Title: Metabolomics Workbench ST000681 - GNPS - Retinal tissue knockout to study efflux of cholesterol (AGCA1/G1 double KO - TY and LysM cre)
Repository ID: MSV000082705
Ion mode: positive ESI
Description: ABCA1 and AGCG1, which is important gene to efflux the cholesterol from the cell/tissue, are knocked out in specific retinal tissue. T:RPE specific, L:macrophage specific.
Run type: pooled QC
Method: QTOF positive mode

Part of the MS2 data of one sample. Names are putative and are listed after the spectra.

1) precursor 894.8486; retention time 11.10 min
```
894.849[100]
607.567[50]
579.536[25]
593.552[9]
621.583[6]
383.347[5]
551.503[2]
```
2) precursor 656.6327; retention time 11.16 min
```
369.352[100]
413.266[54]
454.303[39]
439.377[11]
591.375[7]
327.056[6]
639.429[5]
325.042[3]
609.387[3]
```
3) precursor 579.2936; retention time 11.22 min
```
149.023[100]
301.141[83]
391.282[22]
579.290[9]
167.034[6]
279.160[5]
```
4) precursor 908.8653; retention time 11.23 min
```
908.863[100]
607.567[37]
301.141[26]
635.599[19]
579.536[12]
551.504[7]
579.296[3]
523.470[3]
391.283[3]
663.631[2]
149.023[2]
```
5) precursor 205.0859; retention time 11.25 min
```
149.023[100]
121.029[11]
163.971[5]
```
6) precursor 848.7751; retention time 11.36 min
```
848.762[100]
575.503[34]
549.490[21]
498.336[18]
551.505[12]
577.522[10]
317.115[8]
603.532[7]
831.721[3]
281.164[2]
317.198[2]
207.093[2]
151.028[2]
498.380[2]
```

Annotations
1 (894.8486): Level 3: TG 53:0 | C56H108O6 | [M+NH4]+.
Annotated peaks: 579.536 C37H71O4+; 593.552 C38H73O4+; 607.567 C39H75O4+; 621.583 C40H77O4+; 894.849 C56H112NO6+ (precursor)
2 (656.6327): Fragments are those of a cholesteryl ester. Mass fits CE 17:0, C44H78O2, as [M+NH4]+.
Annotated peaks: 369.352 C27H45+
3 (579.2936): Composition C32H44NaO8+; not identified further. Likely class: Benzene and substituted derivatives. Estimated probability 0.98.
Annotated peaks: 149.023 C8H5O3+; 167.034 C8H7O4+; 279.160 C16H23O4+; 579.290 C32H44NaO8+ (precursor)
4 (908.8653): Level 3: TG 54:0 | C57H110O6 | [M+NH4]+.
Annotated peaks: 149.023 C8H5O3+; 391.283 C24H39O4+; 523.470 C33H63O4+; 551.504 C35H67O4+; 579.536 C37H71O4+; 607.567 C39H75O4+; 635.599 C41H79O4+; 663.631 C43H83O4+; 908.863 C57H114NO6+ (precursor)
5 (205.0859): Composition C12H13O3+; not identified further. Likely class: Benzene and substituted derivatives. Possibly formed in the source.
Annotated peaks: 121.029 C7H5O2+ (loss of C5H8O); 149.023 C8H5O3+ (loss of C4H8)
6 (848.7751): [M+NH4]+ of TG 50:2, C53H98O6 (rule-based lipid annotation).
Annotated peaks: 498.380 C28H52NO6+; 549.490 C35H65O4+; 551.505 C35H67O4+; 575.503 C37H67O4+; 577.522 C37H69O4+; 603.532 C39H71O4+; 848.762 C53H102NO6+ (precursor)
